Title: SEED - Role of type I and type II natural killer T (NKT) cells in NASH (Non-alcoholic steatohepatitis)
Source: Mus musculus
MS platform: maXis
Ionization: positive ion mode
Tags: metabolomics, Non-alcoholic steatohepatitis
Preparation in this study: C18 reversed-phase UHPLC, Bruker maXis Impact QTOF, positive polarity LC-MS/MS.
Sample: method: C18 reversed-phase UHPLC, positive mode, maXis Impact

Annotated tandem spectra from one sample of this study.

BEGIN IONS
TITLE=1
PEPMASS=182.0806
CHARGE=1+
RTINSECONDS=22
77.0398 7
91.0551 100 C7H7+ benzyl/tropylium
92.0587 7
95.0497 44 C6H7O+ (*c1ccc(O)cc1)
96.0449 3
103.0552 4
105.0447 14
107.0487 18 C7H7O+ hydroxybenzyl
109.0636 4
117.0569 3
118.0652 7 C8H8N+
119.0492 61 C8H7O+
120.0535 5
123.0438 56 C7H7O2+
136.0200 3
136.0753 81 C8H10NO+ tyrosine immonium
137.0769 5
147.0443 8 C9H7O2+
END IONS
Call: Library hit: Tyrosine; C9H11NO3; [M+H]+; NC(Cc1ccc(O)cc1)C(=O)O.

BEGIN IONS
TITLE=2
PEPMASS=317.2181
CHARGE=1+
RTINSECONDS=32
84.0818 9
86.0969 16 C5H12N+
110.0705 7 C5H8N3+
119.0483 4 C8H7O+
123.0448 16 C7H7O2+
129.1016 8 C6H13N2O+
130.0859 17 C6H12NO2+
132.1019 4 C6H14NO2+
136.0754 40 C8H10NO+
137.0458 100 C5H5N4O+
137.0781 4
143.1176 36 C7H15N2O+
147.0443 6 C9H7O2+
147.1124 14 C6H15N2O2+
165.0554 24 C9H9O3+
182.0800 16
189.1238 6 C8H17N2O3+
204.1343 7 C8H18N3O3+
END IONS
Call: C14H29N4O4+; most likely C14H28N4O4 as [M+H]+. No structure assigned. (p = 0.96).
Structure candidates for C14H28N4O4 [M+H]+, most likely first: glycylisoleucyllysine, CCC(C)C(NC(=O)CN)C(=O)NC(CCCCN)C(=O)O (0.06) | leucylglycyllysine, CC(C)CC(N)C(=O)NCC(=O)NC(CCCCN)C(=O)O (0.03) | isoleucylglycyllysine, CCC(C)C(N)C(=O)NCC(=O)NC(CCCCN)C(=O)O (0.03) | other (0.88)

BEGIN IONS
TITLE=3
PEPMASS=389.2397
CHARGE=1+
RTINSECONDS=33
84.0812 41 C5H10N+
86.0969 55 C5H12N+
102.0542 19 C4H8NO2+
129.0666 11 C5H9N2O2+
129.1026 68 C6H13N2O+
130.0861 92 C6H12NO2+
147.1126 100 C6H15N2O2+
170.1184 12
196.1447 19 C10H18N3O+
197.1278 49 C10H17N2O2+
214.1547 12 C10H20N3O2+
215.1379 93 C10H19N2O3+
240.1327 11
258.1440 56 C11H20N3O4+
260.1971 21 C12H26N3O3+
276.1546 29 C11H22N3O5+
371.2280 36 C17H31N4O5+
389.2435 37 C17H33N4O6+ (precursor)
END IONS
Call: C17H33N4O6+; most likely C17H32N4O6 as [M+H]+. No structure assigned. Likely class: Polypeptides. (p = 0.86)

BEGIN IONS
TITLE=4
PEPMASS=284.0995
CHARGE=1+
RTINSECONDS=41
84.0795 2
91.0592 2
110.0327 3
118.0656 2
119.0495 2
130.0872 2
132.1010 2
135.0304 9 C5H3N4O+
136.0751 11 C8H10NO+
150.0557 2
151.0581 6
152.0565 100 C5H6N5O+
153.0426 5
153.0625 13
154.0824 13
155.0889 2
180.1129 3
282.1425 2
END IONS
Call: C10H14N5O5+; most likely C10H13N5O5 as [M+H]+. No structure assigned. (p = 0.95).
Structure candidates for C10H13N5O5 [M+H]+, most likely first: Guanosine, Nc1nc2c(ncn2C2OC(CO)C(O)C2O)c(=O)[nH]1 (0.41) | other (0.59)

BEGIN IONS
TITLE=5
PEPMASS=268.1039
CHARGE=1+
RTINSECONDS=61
84.0816 3
86.0959 2
96.0440 3
110.0345 4 C4H4N3O+
117.0542 1
119.0378 2
123.0441 3
130.0865 3
135.0303 12 C5H3N4O+
136.0618 38 C5H6N5+
137.0455 33 C5H5N4O+
138.0476 3
147.0431 1
152.0563 100 C5H6N5O+
153.0405 5 C5H5N4O2+
153.0580 5
165.0541 4
182.0821 1
END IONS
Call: C10H14N5O4+; most likely C10H13N5O4 as [M+H]+. No structure assigned. (p = 0.97).
Structure candidates for C10H13N5O4 [M+H]+, most likely first: 2'-Deoxyguanosine, N=c1nc(O)c2ncn(C3CC(O)C(CO)O3)c2[nH]1 (0.14) | other (0.86)

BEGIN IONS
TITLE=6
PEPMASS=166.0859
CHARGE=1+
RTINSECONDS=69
77.0400 4
79.0556 5
91.0549 8 C7H7+ benzyl/tropylium
93.0705 7 C7H9+ (*Cc1ccccc1)
95.0496 3 C6H7O+
102.0465 1
103.0546 77 C8H7+
104.0577 5
105.0450 11
107.0495 2
118.0648 2 C8H8N+
119.0726 2
120.0808 100
121.0837 7
END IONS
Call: Level 2: Phenylalanine | C9H11NO2 | [M+H]+ | NC(Cc1ccccc1)C(=O)O

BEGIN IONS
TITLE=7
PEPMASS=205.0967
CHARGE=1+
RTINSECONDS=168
91.0550 6 C7H7+
115.0542 18 C9H7+
116.0579 3
117.0584 14
118.0650 98 C8H8N+ (*c1c[nH]c2ccccc12)
119.0683 6
130.0649 18 C9H8N+ indolylmethyl (quinolinium)
132.0805 31 C9H10N+ (*Cc1c[nH]c2ccccc12)
142.0648 25 C10H8N+
143.0726 48 C10H9N+•
144.0803 46 C10H10N+
145.0832 3
146.0598 100 C9H8NO+
147.0628 7
155.0600 5
159.0913 17 C10H11N2+ tryptophan immonium
170.0595 17 C11H8NO+
188.0705 16 C11H10NO2+
END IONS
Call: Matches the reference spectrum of Tryptophan. Formula C11H12N2O2, ion [M+H]+, structure NC(Cc1c[nH]c2ccccc12)C(=O)O.

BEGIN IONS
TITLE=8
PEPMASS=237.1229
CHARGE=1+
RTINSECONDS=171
72.0824 7
84.0818 19
86.0969 12 C5H12N+
103.0555 6
110.0710 14
120.0806 100
121.0832 6
129.1028 6 C6H13N2O+
130.0864 16 C6H12NO2+
131.0500 4
141.1020 5 C7H13N2O+
147.1129 6
148.1130 4
156.0781 7
162.0659 6
166.0849 13
175.1194 6
190.0601 4
END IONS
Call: C12H17N2O3+; most likely C12H16N2O3 as [M+H]+. No structure assigned. (p = 0.92).
Structure candidates for C12H16N2O3 [M+H]+, most likely first: Ala-phe, CC(N)C(=O)NC(Cc1ccccc1)C(=O)O (0.11) | other (0.89)

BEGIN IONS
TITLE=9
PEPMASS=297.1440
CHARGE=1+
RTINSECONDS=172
84.0818 13
86.0969 5 C5H12N+
110.0721 5
126.0547 42 C6H8NO2+
130.0860 8 C6H12NO2+
138.0549 5 C7H8NO2+
152.0700 4 C8H10NO2+
164.0695 11 C9H10NO2+
192.1014 100 C11H14NO2+
193.1048 11
194.1168 27 C11H16NO2+
210.1119 42 C11H16NO3+
211.1156 4
211.1433 8 C11H19N2O2+
253.1543 8 C13H21N2O3+
255.1333 29 C12H19N2O4+
256.1368 3
297.1440 62 C14H21N2O5+ (precursor)
END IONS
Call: C14H21N2O5+; most likely C14H20N2O5 as [M+H]+. No structure assigned. (p = 0.97).
Structure candidates for C14H20N2O5 [M+H]+, most likely first: CC(=O)NC(CCCCn1cc(O)c(=O)cc1C)C(=O)O (in silico) (0.07) | CC(=O)NC(CCCCn1ccc(=O)c(O)c1C)C(=O)O (in silico) (0.05) | CC(=O)NC(CCCCNCC(=O)c1ccco1)C(=O)O (in silico) (0.04) | other (0.84)

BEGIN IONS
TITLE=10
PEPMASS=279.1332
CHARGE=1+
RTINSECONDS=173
70.0673 7
84.0813 6 C5H10N+
86.0974 5
91.0549 18 C7H7+
103.0539 3
110.0715 9
116.0706 26 C5H10NO2+
119.0494 24 C8H7O+
120.0808 31
121.0829 3
123.0781 4
129.1014 6
130.0861 5
136.0754 100 C8H10NO+
137.0789 9
147.0445 2 C9H7O2+
156.0759 3
166.0858 5
END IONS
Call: Tentative: tyrosyl-proline (C14H18N2O4, [M+H]+), NC(Cc1ccc(O)cc1)C(=O)N1CCCC1C(=O)O, or a close isomer.

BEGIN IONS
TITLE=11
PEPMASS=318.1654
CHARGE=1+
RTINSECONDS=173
70.0675 25
72.0825 18
84.0459 37
84.0817 26
86.0976 77
102.0552 55 C4H8NO2+
110.0716 40 C5H8N3+
120.0807 29
129.1024 27 C6H13N2O+
130.0864 24 C6H12NO2+
132.1019 73 C6H14NO2+
141.0659 100 C6H9N2O2+
143.1170 32 C7H15N2O+
147.1127 18 C6H15N2O2+
159.0764 67 C6H11N2O3+
166.0852 19 C9H12NO2+
201.1231 39 C9H17N2O3+
203.1019 27 C8H15N2O4+
END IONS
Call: C13H24N3O6+; most likely C13H23N3O6 as [M+H]+. No structure assigned. (p = 0.95)

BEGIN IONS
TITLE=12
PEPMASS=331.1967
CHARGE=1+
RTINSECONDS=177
72.0825 37
84.0458 20
86.0972 100 C5H12N+
102.0558 19 C4H8NO2+
110.0709 56 C5H8N3+
120.0808 27
127.0859 23 C6H11N2O+
129.1026 29 C6H13N2O+
130.0854 26 C6H12NO2+
132.1021 20 C6H14NO2+
136.0751 24 C8H10NO+
141.1024 41 C7H13N2O+
147.1122 23 C6H15N2O2+
155.0812 25 C7H11N2O2+
159.0910 27 C10H11N2+
169.0966 21 C8H13N2O2+
185.1634 22
186.1234 33 C8H16N3O2+
END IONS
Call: C14H27N4O5+; most likely C14H26N4O5 as [M+H]+. No structure assigned. (p = 0.93)

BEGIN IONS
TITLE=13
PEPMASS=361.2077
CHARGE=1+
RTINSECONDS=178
74.0619 25
84.0451 28 C4H6NO+
84.0821 34
86.0970 100 C5H12N+
102.0556 23 C4H8NO2+
110.0718 60 C5H8N3+
119.0809 26 C4H11N2O2+
120.0801 32
129.1023 33 C6H13N2O+
130.0869 45 C6H12NO2+
132.1024 27 C6H14NO2+
136.0760 60 C8H10NO+
140.0702 44 C7H10NO2+
147.1125 43 C6H15N2O2+
159.0805 26 C11H11O+
187.1434 21 C9H19N2O2+
197.1281 34 C10H17N2O2+
203.1034 26
END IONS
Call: C15H29N4O6+; most likely C15H28N4O6 as [M+H]+. No structure assigned. (p = 0.91)

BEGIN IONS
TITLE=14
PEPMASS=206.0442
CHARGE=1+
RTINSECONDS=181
84.0814 2
103.0546 4
104.0500 7 C7H6N+
105.0357 2
118.0675 2
120.0798 7
132.0440 100 C8H6NO+
132.0792 2
133.0484 5
143.0710 2
144.0809 2
158.0597 2
160.0388 46 C9H6NO2+
161.0415 4
178.0492 82 C9H8NO3+
179.0530 7
188.0344 2
206.0445 2 C10H8NO4+ (precursor)
END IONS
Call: Neutral formula C10H7NO4 ([M+H]+); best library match xanthurenic acid, SMILES c1ccc(O)c2[nH]c(C(=O)O)cc(=O)c12.

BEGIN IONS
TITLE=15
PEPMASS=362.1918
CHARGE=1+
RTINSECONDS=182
84.0455 25
86.0968 62 C5H12N+
102.0560 32
110.0705 19 C5H8N3+
120.0807 26
129.1020 32 C6H13N2O+
130.0866 18 C6H12NO2+
132.1017 37 C6H14NO2+
136.0757 22 C8H10NO+
140.0701 71 C7H10NO2+
147.1125 19 C6H15N2O2+
158.0832 23 C10H10N2+•
159.0763 18 C6H11N2O3+
168.0653 24 C8H10NO3+
185.0915 25 C8H13N2O3+
197.1279 47 C10H17N2O2+
203.1018 100 C8H15N2O4+
243.1343 39 C11H19N2O4+
END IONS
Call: C15H28N3O7+; most likely C15H27N3O7 as [M+H]+. No structure assigned. (p = 0.94).
Structure candidates for C15H27N3O7 [M+H]+, most likely first: Thr-Glu-Leu, CC(C)CC(NC(=O)C(CCC(=O)O)NC(=O)C(N)C(C)O)C(=O)O (0.16) | Thr-Glu-Ile, CCC(C)C(NC(=O)C(CCC(=O)O)NC(=O)C(N)C(C)O)C(=O)O (0.14) | other (0.70)

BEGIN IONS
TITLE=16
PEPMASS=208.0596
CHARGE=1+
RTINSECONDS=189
92.0491 1
106.0654 2
107.0487 1
116.0492 15 C8H6N+
117.0539 2
134.0598 16 C8H8NO+
135.0631 2
144.0440 31 C9H6NO+
145.0469 2
148.0384 8 C8H6NO2+
162.0545 100 C9H8NO2+
163.0577 8
END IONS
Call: C10H10NO4+; most likely C10H9NO4 as [M+H]+. No structure assigned. (p = 1.00).
Structure candidates for C10H9NO4 [M+H]+, most likely first: 2-(7-hydroxy-2-oxo-1,3-dihydroindol-3-yl)acetic acid, O=C(O)CC1C(=O)Nc2c(O)cccc21 (0.14) | 2-(6-hydroxy-2-oxo-1,3-dihydroindol-3-yl)acetic acid, O=C(O)CC1C(=O)Nc2cc(O)ccc21 (0.05) | 2-(5-hydroxy-2-oxo-1,3-dihydroindol-3-yl)acetic acid, O=C(O)CC1C(=O)Nc2ccc(O)cc21 (in silico) (0.03) | other (0.78)

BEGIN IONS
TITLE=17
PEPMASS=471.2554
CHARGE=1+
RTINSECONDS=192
70.0670 39
86.0971 28 C5H12N+
110.0718 21 C5H8N3+
120.0799 22
129.1017 29 C6H13N2O+
136.0754 37 C8H10NO+
187.1076 30 C8H15N2O3+
195.0756 39 C9H11N2O3+
197.1285 22 C10H17N2O2+
198.1217 20 C7H14N6O+•
226.1170 28 C8H14N6O2+•
229.1542 100 C11H21N2O3+
242.1497 41 C11H20N3O3+
243.1347 45
306.1089 26 C16H18O6+•
323.1358 20
357.2154 34
437.2028 27
END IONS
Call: C20H35N6O7+; most likely C20H34N6O7 as [M+H]+. No structure assigned. (p = 0.91).
Structure candidates for C20H34N6O7 [M+H]+, most likely first: CC(C)CC(NC(=O)C(CCC(N)=O)NC(=O)C1CCCN1C(=O)C(N)CC(N)=O)C(=O)O (in silico) (0.06) | CCC(C)C(NC(=O)C(CCC(N)=O)NC(=O)C1CCCN1C(=O)C(N)CC(N)=O)C(=O)O (in silico) (0.06) | other (0.88)

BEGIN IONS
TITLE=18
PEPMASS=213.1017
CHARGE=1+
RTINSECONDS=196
129.0697 13 C10H9+
130.0654 10 C9H8N+
132.0447 10 C8H6NO+
140.0484 5 C10H6N+
141.0693 4 C11H9+
156.0799 21 C11H10N+
158.0590 8 C10H8NO+
166.0644 59 C12H8N+
167.0723 10 C12H9N+•
168.0806 17 C12H10N+
170.0609 4
174.0782 4
178.0658 11 C13H8N+
184.0753 87 C12H10NO+
185.0774 10
185.1079 6 C12H13N2+
196.0757 16 C13H10NO+
213.1020 100 C13H13N2O+ (precursor)
END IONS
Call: Level 4: C13H12N2O | [M+H]+.

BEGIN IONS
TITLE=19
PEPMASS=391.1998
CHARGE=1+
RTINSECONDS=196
70.0668 19
84.0442 22 C4H6NO+
84.0816 21 C5H10N+
86.0978 90
101.0714 18 C4H9N2O+
110.0725 33
120.0810 100
129.0665 21 C5H9N2O2+
136.0759 54 C8H10NO+
141.0652 20 C6H9N2O2+
147.1126 24 C6H15N2O2+
150.0581 28 C5H12NO2S+
173.0924 23 C7H13N2O3+
188.0714 30 C11H10NO2+
196.1442 49 C10H18N3O+
197.1294 60
201.1239 29 C9H17N2O3+
214.1536 27
END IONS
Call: C16H31N4O5S+; most likely C16H30N4O5S as [M+H]+. No structure assigned. (p = 0.97)

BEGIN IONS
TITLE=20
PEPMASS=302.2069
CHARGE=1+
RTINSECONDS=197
70.0668 6
72.0829 54
84.0822 10
86.0970 75 C5H12N+
110.0718 13 C5H8N3+
120.0811 10
129.1013 12 C6H13N2O+
130.0864 10 C6H12NO2+
132.1020 18 C6H14NO2+
136.0772 8
143.1175 100 C7H15N2O+
144.1201 9
147.1127 8 C6H15N2O2+
156.0764 6 C6H10N3O2+
157.1337 30 C8H17N2O+
171.1125 13 C8H15N2O2+
231.1706 12 C11H23N2O3+
244.1632 7
END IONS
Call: C14H28N3O4+; most likely C14H27N3O4 as [M+H]+. No structure assigned. (p = 0.96).
Structure candidates for C14H27N3O4 [M+H]+, most likely first: Ala-Val-Leu, CC(C)CC(NC(=O)C(NC(=O)C(C)N)C(C)C)C(=O)O (0.19) | Ala-Val-Ile, CCC(C)C(NC(=O)C(NC(=O)C(C)N)C(C)C)C(=O)O (0.11) | other (0.70)

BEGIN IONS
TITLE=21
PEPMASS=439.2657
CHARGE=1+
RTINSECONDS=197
86.0976 7
110.0716 100 C5H8N3+
111.0747 7
120.0811 5
122.0709 6 C6H8N3+
136.0762 7 C8H10NO+
143.1180 12 C7H15N2O+
150.0651 5
167.0923 31 C7H11N4O+
195.0872 100 C8H11N4O2+
196.0894 11
262.1660 6 C13H20N5O+
280.1763 4 C13H22N5O2+
290.1602 18 C14H20N5O2+
308.1707 25 C14H22N5O3+
309.1730 4
421.2562 5 C20H33N6O4+
439.2661 23 C20H35N6O5+ (precursor)
END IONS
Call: C20H35N6O5+; most likely C20H34N6O5 as [M+H]+. No structure assigned. (p = 0.99)

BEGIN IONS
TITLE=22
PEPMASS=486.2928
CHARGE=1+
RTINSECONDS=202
70.0669 7
86.0977 13
110.0718 3
120.0804 3
136.0759 3
157.0973 16 C7H13N2O2+
157.1333 13 C8H17N2O+
167.0819 3
169.1335 3
185.0918 15 C8H13N2O3+
185.1279 19 C9H17N2O2+
215.1389 100 C10H19N2O3+
216.1418 14
243.1337 3
272.1616 4
284.1608 5 C13H22N3O4+
302.1708 18 C13H24N3O5+
303.1737 3
END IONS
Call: C22H40N5O7+; most likely C22H39N5O7 as [M+H]+. No structure assigned. (p = 0.97).
Structure candidates for C22H39N5O7 [M+H]+, most likely first: CC(C)CC(N)C(=O)NC(C)C(=O)NC(CO)C(=O)N1CCCC1C(=O)NC(C(=O)O)C(C)C (in silico) (0.09) | CC(C)CC(NC(=O)C(C)N)C(=O)NC(CO)C(=O)N1CCCC1C(=O)NC(C(=O)O)C(C)C (in silico) (0.03) | other (0.88)

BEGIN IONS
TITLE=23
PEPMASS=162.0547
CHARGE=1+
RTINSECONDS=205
89.0393 24 C7H5+
90.0415 2
116.0494 100 C8H6N+
117.0526 7
126.0337 1
134.0598 4
144.0443 88 C9H6NO+
145.0471 7
154.0397 2
162.0547 74 C9H8NO2+ (precursor)
END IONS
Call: C9H8NO2+; most likely C9H7NO2 as [M+H]+. No structure assigned. (p = 0.98).
Structure candidates for C9H7NO2 [M+H]+, most likely first: 2,4-Quinolinediol, Oc1cc(O)c2ccccc2n1 (0.21) | 2,8-Quinolinediol, O=c1ccc2cccc(O)c2[nH]1 (0.06) | quinoline-2,6-diol, Oc1ccc2nc(O)ccc2c1 (0.04) | 7-hydroxy-1H-quinolin-2-one, O=c1ccc2ccc(O)cc2[nH]1 (0.04) | other (0.65)

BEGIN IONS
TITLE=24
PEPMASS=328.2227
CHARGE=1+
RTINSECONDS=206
70.0673 45
72.0826 33
84.0816 8 C5H10N+
86.0972 100 C5H12N+
110.0714 22 C5H8N3+
118.0864 8 C5H12NO2+
119.0483 6 C8H7O+
120.0805 21
129.1033 9
130.0845 7
136.0754 38 C8H10NO+
169.1334 66 C9H17N2O+
185.1648 56 C10H21N2O+
197.1294 9
213.1586 9 C11H21N2O2+
215.1377 35
217.1547 11 C10H21N2O3+
231.1708 14 C11H23N2O3+
END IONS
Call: C16H30N3O4+; most likely C16H29N3O4 as [M+H]+. No structure assigned. (p = 0.96).
Structure candidates for C16H29N3O4 [M+H]+, most likely first: Pro-Val-Ile, CCC(C)C(NC(=O)C(NC(=O)C1CCCN1)C(C)C)C(=O)O (0.20) | other (0.80)

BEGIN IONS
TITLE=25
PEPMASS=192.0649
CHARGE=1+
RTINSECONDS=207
91.0555 4
104.0480 2
105.0448 1
117.0565 2
118.0649 7 C8H8N+
128.0493 67 C9H6N+
129.0495 5
132.0443 19 C8H6NO+
133.0464 2
146.0598 100 C9H8NO+
147.0625 6
END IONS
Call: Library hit: (2-oxo-2,3-dihydro-1H-indol-3-yl)acetic acid; C10H9NO3; [M+H]+; O=C(O)CC1C(O)=Nc2ccccc21. The spectrum does not separate it from 2-oxo-1,2,3,4-tetrahydroquinoline-4-carboxylic acid (O=C1CC(C(=O)O)c2ccccc2N1).

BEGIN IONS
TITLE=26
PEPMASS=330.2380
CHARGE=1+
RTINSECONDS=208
70.0674 14
72.0827 92
84.0812 9 C5H10N+
86.0969 92 C5H12N+
110.0720 27 C5H8N3+
120.0810 24
128.1068 12 C7H14NO+
129.1029 8 C6H13N2O+
132.1018 20 C6H14NO2+
136.0757 14 C8H10NO+
147.1137 10
159.0902 11
169.1331 12 C9H17N2O+
171.1490 100 C9H19N2O+
173.1278 84 C8H17N2O2+
185.1644 36 C10H21N2O+
199.1442 12 C10H19N2O2+
231.1691 32 C11H23N2O3+
END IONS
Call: C16H32N3O4+; most likely C16H31N3O4 as [M+H]+. No structure assigned. (p = 0.98).
Structure candidates for C16H31N3O4 [M+H]+, most likely first: Val-Val-Ile, CCC(C)C(NC(=O)C(NC(=O)C(N)C(C)C)C(C)C)C(=O)O (0.30) | Val-Val-Leu, CC(C)CC(NC(=O)C(NC(=O)C(N)C(C)C)C(C)C)C(=O)O (0.09) | other (0.61)

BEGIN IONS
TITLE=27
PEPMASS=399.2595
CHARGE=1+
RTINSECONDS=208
70.0673 17
86.0976 19
110.0698 5
120.0810 15
129.1008 4
130.0856 4
136.0756 12 C8H10NO+
143.1167 6 C7H15N2O+
147.1122 4
157.1334 20 C8H17N2O+
169.0983 3
169.1335 6 C9H17N2O+
175.1182 4
185.1659 4
187.1442 3
215.1386 100 C10H19N2O3+
216.1422 11
229.1533 4
END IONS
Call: C19H35N4O5+; most likely C19H34N4O5 as [M+H]+. No structure assigned. (p = 0.97).
Structure candidates for C19H34N4O5 [M+H]+, most likely first: CCC(C)C(NC(=O)C(C)N)C(=O)N1CCCC1C(=O)NC(C(=O)O)C(C)C (in silico) (0.07) | CC(C)CC(NC(=O)C(C)N)C(=O)N1CCCC1C(=O)NC(C(=O)O)C(C)C (in silico) (0.06) | CC(C)CC(N)C(=O)NC(C)C(=O)N1CCCC1C(=O)NC(C(=O)O)C(C)C (in silico) (0.03) | other (0.84)

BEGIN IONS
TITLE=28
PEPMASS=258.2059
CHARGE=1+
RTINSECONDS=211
70.0676 5
79.0554 3
81.0717 4
84.0808 2
85.0656 2
86.0971 2
95.0858 8 C7H11+
107.0857 3
110.0713 3
120.0796 4
140.1070 4
145.1025 2
147.1163 2
222.1852 34 C14H24NO+
223.1884 5
240.1955 100 C14H26NO2+
241.1997 15
258.2058 42 C14H28NO3+ (precursor)
END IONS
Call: C14H28NO3+; most likely C14H27NO3 as [M+H]+. No structure assigned. (p = 0.92).
Structure candidates for C14H27NO3 [M+H]+, most likely first: CC1NC(CCCCCCCC(=O)O)CCC1O (0.21) | other (0.79)

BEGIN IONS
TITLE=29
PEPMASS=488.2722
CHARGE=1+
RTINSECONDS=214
86.0977 86
102.0559 23
120.0800 21
132.0781 20
136.0750 27 C8H10NO+
143.1183 38 C7H15N2O+
181.0603 30 C8H9N2O3+
183.1115 26 C7H13N5O+•
199.0707 32 C8H11N2O4+
200.1393 24 C9H18N3O2+
201.1229 25 C9H17N2O3+
215.1376 28
216.0961 33
226.0815 70 C9H12N3O4+
243.1093 20 C9H15N4O4+
244.0928 100 C9H14N3O5+
294.1438 23 C14H20N3O4+
301.0725 40
END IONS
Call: C21H38N5O8+; most likely C21H37N5O8 as [M+H]+. No structure assigned. (p = 0.97)
